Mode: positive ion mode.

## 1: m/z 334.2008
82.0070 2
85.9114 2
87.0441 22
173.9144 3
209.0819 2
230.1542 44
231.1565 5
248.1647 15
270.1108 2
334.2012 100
The ion is C19H28NO4+. (p = 0.99). tR 3.4 min.
Peak formulas, by exact mass: m/z 87.0441 C4H7O2+; m/z 230.1542 C15H20NO+; m/z 248.1647 C15H22NO2+ (C4H6O2 lost); m/z 334.2012 C19H28NO4+ precursor

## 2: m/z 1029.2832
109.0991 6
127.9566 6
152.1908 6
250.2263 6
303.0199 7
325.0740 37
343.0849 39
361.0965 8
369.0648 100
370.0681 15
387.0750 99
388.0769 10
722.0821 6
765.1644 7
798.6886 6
No confident match or formula. tR 3.4 min.

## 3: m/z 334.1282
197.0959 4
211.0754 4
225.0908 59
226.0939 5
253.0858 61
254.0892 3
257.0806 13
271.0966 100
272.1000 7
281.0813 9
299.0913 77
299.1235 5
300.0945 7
C17H20NO6+; most likely C17H16O6 as [M+NH4]+. No structure assigned. (p = 0.98). tR 3.2 min.
Candidates for C17H16O6 [M+NH4]+, with the chance of each: O=C(O)Cc1cc(Cc2ccc(O)c(CC(=O)O)c2)ccc1O, p=0.20; O=C(O)CCc1ccc(O)c(-c2cc(CC(=O)O)ccc2O)c1 (in silico), p=0.04; not listed, p=0.76
Peak formulas, by exact mass: m/z 225.0908 C15H13O2+; m/z 253.0858 C16H13O3+ (CH7NO3 lost); m/z 257.0806 C15H13O4+ (C2H7NO2 lost); m/z 271.0966 C16H15O4+ (CH5NO2 lost); m/z 281.0813 C17H13O4+ (2 H2O + NH3 lost); m/z 299.0913 C17H15O5+ (H2O + NH3 lost)

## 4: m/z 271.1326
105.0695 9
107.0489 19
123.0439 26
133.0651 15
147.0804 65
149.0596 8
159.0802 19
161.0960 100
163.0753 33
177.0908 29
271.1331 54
The ion is C17H19O3+. (p = 1.00). tR 3.5 min.
Peak formulas, by exact mass: m/z 105.0695 C8H9+; m/z 107.0489 C7H7O+; m/z 123.0439 C7H7O2+; m/z 133.0651 C9H9O+; m/z 147.0804 C10H11O+; m/z 149.0596 C9H9O2+; m/z 159.0802 C11H11O+; m/z 161.0960 C11H13O+; m/z 163.0753 C10H11O2+; m/z 177.0908 C11H13O2+ (C6H6O lost); m/z 271.1331 C17H19O3+ precursor

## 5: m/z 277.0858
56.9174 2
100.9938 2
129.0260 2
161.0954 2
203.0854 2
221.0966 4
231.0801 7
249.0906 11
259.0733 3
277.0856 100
The ion is C18H13O3+. (p = 0.99). tR 3.4 min.
Candidates, with the chance of each: Tanshinone I, Cc1coc2c1C(=O)C(=O)c1c-2ccc2c(C)cccc12 as [M+H]+, p=0.16; 3,6-diphenylbenzene-1,2,4,5-tetrol, Oc1c(O)c(-c2ccccc2)c(O)c(O)c1-c1ccccc1 as [M+H-H2O]+, p=0.03; not listed, p=0.81
Peak formulas, by exact mass: m/z 203.0854 C16H11+ (C2H2O3 lost); m/z 221.0966 C16H13O+ (C2O2 lost); m/z 231.0801 C17H11O+ (CH2O2 lost); m/z 249.0906 C17H13O2+ (CO lost); m/z 277.0856 C18H13O3+ precursor

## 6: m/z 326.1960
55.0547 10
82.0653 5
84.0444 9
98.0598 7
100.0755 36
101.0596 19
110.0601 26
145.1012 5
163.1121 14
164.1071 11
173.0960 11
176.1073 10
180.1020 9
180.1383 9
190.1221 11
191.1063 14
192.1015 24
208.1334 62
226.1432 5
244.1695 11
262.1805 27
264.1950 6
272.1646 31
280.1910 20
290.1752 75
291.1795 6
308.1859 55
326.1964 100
The ion is C17H28NO5+. (p = 0.99). tR 3.4 min.
Peak formulas, by exact mass: m/z 55.0547 C4H7+; m/z 82.0653 C5H8N+; m/z 84.0444 C4H6NO+; m/z 98.0598 C5H8NO+; m/z 100.0755 C5H10NO+; m/z 101.0596 C5H9O2+; m/z 110.0601 C6H8NO+; m/z 145.1012 C11H13+; m/z 163.1121 C11H15O+; m/z 164.1071 C10H14NO+; m/z 173.0960 C12H13O+; m/z 176.1073 C11H14NO+; m/z 180.1020 C10H14NO2+; m/z 180.1383 C11H18NO+; m/z 190.1221 C12H16NO+; m/z 191.1063 C12H15O2+; m/z 192.1015 C11H14NO2+; m/z 208.1334 C12H18NO2+; m/z 226.1432 C12H20NO3+; m/z 244.1695 C16H22NO+ (CH6O4 lost); m/z 262.1805 C16H24NO2+ (CH2O2 + H2O lost); m/z 264.1950 C16H26NO2+ (CH2O3 lost); m/z 272.1646 C17H22NO2+ (3 H2O lost); m/z 280.1910 C16H26NO3+ (CH2O2 lost); m/z 290.1752 C17H24NO3+ (2 H2O lost); m/z 308.1859 C17H26NO4+ (H2O lost); m/z 326.1964 C17H28NO5+ precursor

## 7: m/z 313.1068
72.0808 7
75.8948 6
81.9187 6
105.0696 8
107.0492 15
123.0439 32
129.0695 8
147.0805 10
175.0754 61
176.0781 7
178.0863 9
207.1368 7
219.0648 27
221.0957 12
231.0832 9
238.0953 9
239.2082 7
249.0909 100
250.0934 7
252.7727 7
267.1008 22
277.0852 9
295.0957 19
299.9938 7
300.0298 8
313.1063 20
The ion is C18H17O5+. (p = 1.00). tR 3.3 min.
Peak formulas, by exact mass: m/z 105.0696 C8H9+; m/z 107.0492 C7H7O+; m/z 123.0439 C7H7O2+; m/z 129.0695 C10H9+; m/z 147.0805 C10H11O+; m/z 175.0754 C11H11O2+; m/z 219.0648 C12H11O4+ (C6H6O lost); m/z 221.0957 C16H13O+ (C2H4O4 lost); m/z 249.0909 C17H13O2+ (CH2O2 + H2O lost); m/z 267.1008 C17H15O3+ (CH2O2 lost); m/z 277.0852 C18H13O3+ (2 H2O lost); m/z 295.0957 C18H15O4+ (H2O lost); m/z 313.1063 C18H17O5+ precursor

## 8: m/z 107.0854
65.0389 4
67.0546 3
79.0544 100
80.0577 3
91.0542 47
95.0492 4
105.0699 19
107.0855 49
The ion is C8H11+. (p = 1.00). tR 3.2 min.
Peak formulas, by exact mass: m/z 65.0389 C5H5+ (C3H6 lost); m/z 79.0544 C6H7+ (C2H4 lost); m/z 91.0542 C7H7+ (CH4 lost); m/z 107.0855 C8H11+ precursor

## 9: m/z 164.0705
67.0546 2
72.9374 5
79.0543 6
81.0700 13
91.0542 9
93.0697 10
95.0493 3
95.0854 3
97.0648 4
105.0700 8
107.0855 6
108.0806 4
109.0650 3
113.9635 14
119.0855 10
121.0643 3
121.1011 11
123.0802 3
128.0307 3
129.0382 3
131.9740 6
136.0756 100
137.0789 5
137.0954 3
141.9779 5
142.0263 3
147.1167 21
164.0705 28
The ion is C9H10NO2+. (p = 0.98). tR 3.3 min.
Candidates for C9H11NO3 [M+H-H2O]+, with the chance of each: Tyrosine, NC(Cc1ccc(O)cc1)C(=O)O, p=0.15; 2-(2-imino-6-oxocyclohexylidene)propanoic acid, CC(C(=O)O)=C1C(=N)CCCC1=O, p=0.05; CC(=O)c1c(CO)cnc(C)c1O, p=0.04; 3-Hydroxyphenylalanine, NC(Cc1cccc(O)c1)C(=O)O, p=0.03; not listed, p=0.73
Peak formulas, by exact mass: m/z 79.0543 C6H7+ (C3H3NO2 lost); m/z 81.0700 C6H9+ (C3HNO2 lost); m/z 91.0542 C7H7+ (C2H3NO2 lost); m/z 93.0697 C7H9+ (C2HNO2 lost); m/z 105.0700 C8H9+ (CHNO2 lost); m/z 136.0756 C8H10NO+ (CO lost); m/z 164.0705 C9H10NO2+ precursor

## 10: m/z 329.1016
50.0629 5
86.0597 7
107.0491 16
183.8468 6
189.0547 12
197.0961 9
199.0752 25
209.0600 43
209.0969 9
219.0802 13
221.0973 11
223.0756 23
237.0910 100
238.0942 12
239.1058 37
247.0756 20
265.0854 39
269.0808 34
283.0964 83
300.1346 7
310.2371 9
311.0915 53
C18H17O6+; most likely C18H16O6 as [M+H]+. No structure assigned. (p = 0.97). tR 3.3 min.
Peak formulas, by exact mass: m/z 107.0491 C7H7O+; m/z 189.0547 C11H9O3+; m/z 197.0961 C14H13O+; m/z 199.0752 C13H11O2+; m/z 209.0600 C14H9O2+; m/z 209.0969 C15H13O+; m/z 219.0802 C16H11O+; m/z 223.0756 C15H11O2+; m/z 237.0910 C16H13O2+ (C2H4O4 lost); m/z 239.1058 C16H15O2+ (C2H2O4 lost); m/z 247.0756 C17H11O2+ (CH6O4 lost); m/z 265.0854 C17H13O3+ (CH2O2 + H2O lost); m/z 269.0808 C16H13O4+ (C2H4O2 lost); m/z 283.0964 C17H15O4+ (CH2O2 lost); m/z 311.0915 C18H15O5+ (H2O lost)

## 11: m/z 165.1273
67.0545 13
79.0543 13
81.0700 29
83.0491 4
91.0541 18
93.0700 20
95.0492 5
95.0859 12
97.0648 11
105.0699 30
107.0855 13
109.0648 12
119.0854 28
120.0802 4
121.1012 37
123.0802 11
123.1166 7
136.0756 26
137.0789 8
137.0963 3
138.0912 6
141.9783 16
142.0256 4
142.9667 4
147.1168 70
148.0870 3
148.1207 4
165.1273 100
The ion is C11H17O+. Likely class: Organooxygen compounds. (p = 1.00). tR 3.3 min.
Peak formulas, by exact mass: m/z 67.0545 C5H7+ (C6H10O lost); m/z 79.0543 C6H7+ (C5H10O lost); m/z 81.0700 C6H9+ (C5H8O lost); m/z 83.0491 C5H7O+ (C6H10 lost); m/z 91.0541 C7H7+ (C4H10O lost); m/z 93.0700 C7H9+ (C4H8O lost); m/z 95.0492 C6H7O+ (C5H10 lost); m/z 95.0859 C7H11+ (C4H6O lost); m/z 97.0648 C6H9O+ (C5H8 lost); m/z 105.0699 C8H9+ (C3H8O lost); m/z 107.0855 C8H11+ (C3H6O lost); m/z 109.0648 C7H9O+ (C4H8 lost); m/z 119.0854 C9H11+ (C2H6O lost); m/z 121.1012 C9H13+ (C2H4O lost); m/z 123.0802 C8H11O+ (C3H6 lost); m/z 123.1166 C9H15+ (C2H2O lost); m/z 137.0963 C9H13O+ (C2H4 lost); m/z 147.1168 C11H15+ (H2O lost); m/z 165.1273 C11H17O+ precursor

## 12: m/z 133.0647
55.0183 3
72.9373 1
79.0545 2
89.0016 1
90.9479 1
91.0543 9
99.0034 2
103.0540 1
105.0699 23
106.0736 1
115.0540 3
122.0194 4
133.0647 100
The ion is C9H9O+. (p = 1.00). tR 3.6 min.
Peak formulas, by exact mass: m/z 55.0183 C3H3O+ (C6H6 lost); m/z 79.0545 C6H7+ (C3H2O lost); m/z 91.0543 C7H7+ (C2H2O lost); m/z 103.0540 C8H7+ (CH2O lost); m/z 105.0699 C8H9+ (CO lost); m/z 115.0540 C9H7+ (H2O lost); m/z 133.0647 C9H9O+ precursor

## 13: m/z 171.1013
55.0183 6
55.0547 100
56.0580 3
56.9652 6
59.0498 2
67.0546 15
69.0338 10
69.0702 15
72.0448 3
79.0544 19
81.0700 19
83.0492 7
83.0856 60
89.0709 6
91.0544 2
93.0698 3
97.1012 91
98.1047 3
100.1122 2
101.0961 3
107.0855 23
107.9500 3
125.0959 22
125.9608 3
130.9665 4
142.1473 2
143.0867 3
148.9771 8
The ion is C9H15O3+. Likely class: Lactones. (p = 1.00). tR 3.2 min.
Peak formulas, by exact mass: m/z 55.0183 C3H3O+; m/z 55.0547 C4H7+; m/z 67.0546 C5H7+; m/z 69.0338 C4H5O+; m/z 69.0702 C5H9+; m/z 79.0544 C6H7+ (C3H8O3 lost); m/z 81.0700 C6H9+ (C3H6O3 lost); m/z 83.0492 C5H7O+ (C4H8O2 lost); m/z 83.0856 C6H11+ (C3H4O3 lost); m/z 97.1012 C7H13+ (C2H2O3 lost); m/z 107.0855 C8H11+ (CH2O2 + H2O lost); m/z 125.0959 C8H13O+ (CH2O2 lost)

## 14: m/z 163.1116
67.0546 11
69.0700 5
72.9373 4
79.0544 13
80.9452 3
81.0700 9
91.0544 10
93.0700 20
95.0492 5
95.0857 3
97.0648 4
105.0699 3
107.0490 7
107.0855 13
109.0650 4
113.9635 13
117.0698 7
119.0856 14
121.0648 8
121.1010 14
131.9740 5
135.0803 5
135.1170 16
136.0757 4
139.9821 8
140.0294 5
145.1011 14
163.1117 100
The ion is C11H15O+. (p = 1.00). tR 3.5 min.
Peak formulas, by exact mass: m/z 67.0546 C5H7+ (C6H8O lost); m/z 69.0700 C5H9+ (C6H6O lost); m/z 79.0544 C6H7+ (C5H8O lost); m/z 81.0700 C6H9+ (C5H6O lost); m/z 91.0544 C7H7+ (C4H8O lost); m/z 93.0700 C7H9+ (C4H6O lost); m/z 95.0492 C6H7O+ (C5H8 lost); m/z 95.0857 C7H11+ (C4H4O lost); m/z 97.0648 C6H9O+ (C5H6 lost); m/z 105.0699 C8H9+ (C3H6O lost); m/z 107.0490 C7H7O+ (C4H8 lost); m/z 107.0855 C8H11+ (C3H4O lost); m/z 109.0650 C7H9O+ (C4H6 lost); m/z 117.0698 C9H9+ (C2H6O lost); m/z 119.0856 C9H11+ (C2H4O lost); m/z 121.0648 C8H9O+ (C3H6 lost); m/z 121.1010 C9H13+ (C2H2O lost); m/z 135.0803 C9H11O+ (C2H4 lost); m/z 135.1170 C10H15+ (CO lost); m/z 145.1011 C11H13+ (H2O lost); m/z 163.1117 C11H15O+ precursor

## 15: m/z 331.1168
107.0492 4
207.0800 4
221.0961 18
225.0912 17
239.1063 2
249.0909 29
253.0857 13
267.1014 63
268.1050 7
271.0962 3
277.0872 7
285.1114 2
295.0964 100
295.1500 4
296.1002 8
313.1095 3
C18H19O6+; most likely C18H18O6 as [M+H]+. No structure assigned. (p = 0.91). tR 3.4 min.
Candidates for C18H18O6 [M+H]+, with the chance of each: O=C(O)CCc1ccc(O)c(-c2cc(CCC(=O)O)ccc2O)c1, p=0.26; O=C(O)CCc1ccc(Oc2cc(CCC(=O)O)ccc2O)cc1, p=0.08; not listed, p=0.66
Peak formulas, by exact mass: m/z 107.0492 C7H7O+; m/z 221.0961 C16H13O+; m/z 225.0912 C15H13O2+; m/z 249.0909 C17H13O2+ (CH6O4 lost); m/z 253.0857 C16H13O3+ (C2H6O3 lost); m/z 267.1014 C17H15O3+ (CH2O2 + H2O lost); m/z 295.0964 C18H15O4+ (2 H2O lost)

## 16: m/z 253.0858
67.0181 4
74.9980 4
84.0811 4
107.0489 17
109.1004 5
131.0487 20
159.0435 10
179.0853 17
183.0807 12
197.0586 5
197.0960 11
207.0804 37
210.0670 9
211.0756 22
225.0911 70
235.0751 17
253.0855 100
The ion is C16H13O3+. (p = 1.00). tR 3.2 min.
Peak formulas, by exact mass: m/z 67.0181 C4H3O+; m/z 107.0489 C7H7O+; m/z 131.0487 C9H7O+; m/z 159.0435 C10H7O2+ (C6H6O lost); m/z 179.0853 C14H11+ (C2H2O3 lost); m/z 183.0807 C13H11O+ (C3H2O2 lost); m/z 197.0586 C13H9O2+ (C3H4O lost); m/z 197.0960 C14H13O+ (C2O2 lost); m/z 207.0804 C15H11O+ (CH2O2 lost); m/z 210.0670 C14H10O2+•; m/z 211.0756 C14H11O2+ (C2H2O lost); m/z 225.0911 C15H13O2+ (CO lost); m/z 235.0751 C16H11O2+ (H2O lost); m/z 253.0855 C16H13O3+ precursor

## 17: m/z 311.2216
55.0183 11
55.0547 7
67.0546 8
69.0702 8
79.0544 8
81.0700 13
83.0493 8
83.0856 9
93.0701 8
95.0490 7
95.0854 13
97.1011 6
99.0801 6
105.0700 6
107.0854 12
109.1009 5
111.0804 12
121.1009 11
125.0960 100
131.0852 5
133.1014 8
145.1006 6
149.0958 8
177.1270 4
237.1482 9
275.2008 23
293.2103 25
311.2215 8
The ion is C18H31O4+. Likely class: Fatty Acyls. (p = 1.00). tR 3.5 min.
Peak formulas, by exact mass: m/z 55.0183 C3H3O+; m/z 55.0547 C4H7+; m/z 67.0546 C5H7+; m/z 69.0702 C5H9+; m/z 79.0544 C6H7+; m/z 81.0700 C6H9+; m/z 83.0493 C5H7O+; m/z 83.0856 C6H11+; m/z 93.0701 C7H9+; m/z 95.0490 C6H7O+; m/z 95.0854 C7H11+; m/z 97.1011 C7H13+; m/z 99.0801 C6H11O+; m/z 105.0700 C8H9+; m/z 107.0854 C8H11+; m/z 109.1009 C8H13+; m/z 111.0804 C7H11O+; m/z 121.1009 C9H13+; m/z 125.0960 C8H13O+; m/z 131.0852 C10H11+; m/z 133.1014 C10H13+; m/z 145.1006 C11H13+; m/z 149.0958 C10H13O+; m/z 177.1270 C12H17O+; m/z 237.1482 C14H21O3+ (C4H10O lost); m/z 275.2008 C18H27O2+ (2 H2O lost); m/z 293.2103 C18H29O3+ (H2O lost); m/z 311.2215 C18H31O4+ precursor

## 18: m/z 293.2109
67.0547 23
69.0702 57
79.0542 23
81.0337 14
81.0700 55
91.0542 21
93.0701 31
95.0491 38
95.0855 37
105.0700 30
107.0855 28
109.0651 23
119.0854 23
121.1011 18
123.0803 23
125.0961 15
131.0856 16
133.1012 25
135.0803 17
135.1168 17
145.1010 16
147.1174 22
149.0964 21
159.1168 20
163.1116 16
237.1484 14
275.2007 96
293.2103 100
The ion is C18H29O3+. (p = 1.00). tR 3.6 min.
Peak formulas, by exact mass: m/z 67.0547 C5H7+; m/z 69.0702 C5H9+; m/z 79.0542 C6H7+; m/z 81.0337 C5H5O+; m/z 81.0700 C6H9+; m/z 91.0542 C7H7+; m/z 93.0701 C7H9+; m/z 95.0491 C6H7O+; m/z 95.0855 C7H11+; m/z 105.0700 C8H9+; m/z 107.0855 C8H11+; m/z 109.0651 C7H9O+; m/z 119.0854 C9H11+; m/z 121.1011 C9H13+; m/z 123.0803 C8H11O+; m/z 125.0961 C8H13O+; m/z 131.0856 C10H11+; m/z 133.1012 C10H13+; m/z 135.0803 C9H11O+; m/z 135.1168 C10H15+; m/z 145.1010 C11H13+; m/z 147.1174 C11H15+; m/z 149.0964 C10H13O+; m/z 159.1168 C12H15+; m/z 163.1116 C11H15O+; m/z 237.1484 C14H21O3+ (C4H8 lost); m/z 275.2007 C18H27O2+ (H2O lost); m/z 293.2103 C18H29O3+ precursor

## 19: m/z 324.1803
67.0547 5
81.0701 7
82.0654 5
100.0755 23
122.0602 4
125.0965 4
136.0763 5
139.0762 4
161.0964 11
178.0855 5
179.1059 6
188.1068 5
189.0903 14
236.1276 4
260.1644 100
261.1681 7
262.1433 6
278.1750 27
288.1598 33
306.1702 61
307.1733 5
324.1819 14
The ion is C17H26NO5+. (p = 1.00). tR 3.5 min.
Peak formulas, by exact mass: m/z 67.0547 C5H7+; m/z 81.0701 C6H9+; m/z 82.0654 C5H8N+; m/z 100.0755 C5H10NO+; m/z 122.0602 C7H8NO+; m/z 125.0965 C8H13O+; m/z 136.0763 C8H10NO+; m/z 161.0964 C11H13O+; m/z 178.0855 C10H12NO2+; m/z 179.1059 C11H15O2+; m/z 188.1068 C12H14NO+; m/z 189.0903 C12H13O2+; m/z 236.1276 C13H18NO3+ (C4H8O2 lost); m/z 260.1644 C16H22NO2+ (CH2O2 + H2O lost); m/z 262.1433 C15H20NO3+ (C2H6O2 lost); m/z 278.1750 C16H24NO3+ (CH2O2 lost); m/z 288.1598 C17H22NO3+ (2 H2O lost); m/z 306.1702 C17H24NO4+ (H2O lost); m/z 324.1819 C17H26NO5+ precursor

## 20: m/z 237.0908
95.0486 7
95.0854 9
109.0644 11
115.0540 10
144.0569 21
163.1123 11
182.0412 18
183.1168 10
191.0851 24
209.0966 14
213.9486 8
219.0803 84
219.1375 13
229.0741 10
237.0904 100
The ion is C16H13O2+. Likely class: Naphthalenes. (p = 1.00). tR 3.2 min.
Peak formulas, by exact mass: m/z 95.0486 C6H7O+; m/z 115.0540 C9H7+; m/z 144.0569 C10H8O+•; m/z 191.0851 C15H11+ (CH2O2 lost); m/z 209.0966 C15H13O+ (CO lost); m/z 219.0803 C16H11O+ (H2O lost); m/z 237.0904 C16H13O2+ precursor

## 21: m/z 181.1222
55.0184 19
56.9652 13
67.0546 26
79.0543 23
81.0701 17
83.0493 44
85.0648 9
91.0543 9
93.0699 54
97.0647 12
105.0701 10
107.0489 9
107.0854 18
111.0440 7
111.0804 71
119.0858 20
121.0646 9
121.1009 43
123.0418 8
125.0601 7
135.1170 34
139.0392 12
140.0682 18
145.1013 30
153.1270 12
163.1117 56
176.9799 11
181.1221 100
The ion is C11H17O2+. (p = 1.00). tR 3.5 min.
Peak formulas, by exact mass: m/z 55.0184 C3H3O+; m/z 67.0546 C5H7+; m/z 79.0543 C6H7+; m/z 81.0701 C6H9+; m/z 83.0493 C5H7O+ (C6H10O lost); m/z 85.0648 C5H9O+ (C6H8O lost); m/z 91.0543 C7H7+ (C4H10O2 lost); m/z 93.0699 C7H9+ (C4H8O2 lost); m/z 97.0647 C6H9O+ (C5H8O lost); m/z 105.0701 C8H9+ (C3H8O2 lost); m/z 107.0489 C7H7O+ (C4H10O lost); m/z 107.0854 C8H11+ (C3H6O2 lost); m/z 111.0440 C6H7O2+ (C5H10 lost); m/z 111.0804 C7H11O+ (C4H6O lost); m/z 119.0858 C9H11+ (C2H6O2 lost); m/z 121.0646 C8H9O+ (C3H8O lost); m/z 121.1009 C9H13+ (C2H4O2 lost); m/z 125.0601 C7H9O2+ (C4H8 lost); m/z 135.1170 C10H15+ (CH2O2 lost); m/z 145.1013 C11H13+ (2 H2O lost); m/z 153.1270 C10H17O+ (CO lost); m/z 163.1117 C11H15O+ (H2O lost); m/z 181.1221 C11H17O2+ precursor

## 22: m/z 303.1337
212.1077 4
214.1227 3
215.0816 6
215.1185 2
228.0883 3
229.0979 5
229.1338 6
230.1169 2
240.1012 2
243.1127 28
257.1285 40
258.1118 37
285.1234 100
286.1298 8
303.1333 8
C16H19N2O4+; most likely C16H18N2O4 as [M+H]+. No structure assigned. (p = 0.95). tR 3.2 min.
Candidates for C16H18N2O4 [M+H]+, with the chance of each: C=CC1=C(C)C(=CC2=C(C)C(CCC(=O)O)C(=O)N2)NC1=O, p=0.38; C=CC1=C(C)C(=O)NC1=CC1=C(C)C(CCC(=O)O)C(=O)N1, p=0.35; not listed, p=0.27
Peak formulas, by exact mass: m/z 215.0816 C12H11N2O2+ (C4H8O2 lost); m/z 229.0979 C13H13N2O2+ (C3H6O2 lost); m/z 229.1338 C14H17N2O+ (C2H2O3 lost); m/z 243.1127 C14H15N2O2+ (C2H4O2 lost); m/z 257.1285 C15H17N2O2+ (CH2O2 lost); m/z 258.1118 C15H16NO3+ (CH3NO lost); m/z 285.1234 C16H17N2O3+ (H2O lost); m/z 303.1333 C16H19N2O4+ precursor

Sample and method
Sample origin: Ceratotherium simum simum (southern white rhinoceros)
Mass spectrometer: Q Exactive
Preparation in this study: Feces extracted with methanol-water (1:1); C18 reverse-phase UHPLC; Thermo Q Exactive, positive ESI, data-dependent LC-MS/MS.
This injection: method: C18 reverse phase, positive ESI, Q Exactive; material: feces; latitude and longitude as deposited: 32.88 N, 117.23 W; extract: methanol-water (1:1); sex: female; setting: zoo; health: healthy
Data set: SD Zoo - Rhino fecal samples 2019
MassIVE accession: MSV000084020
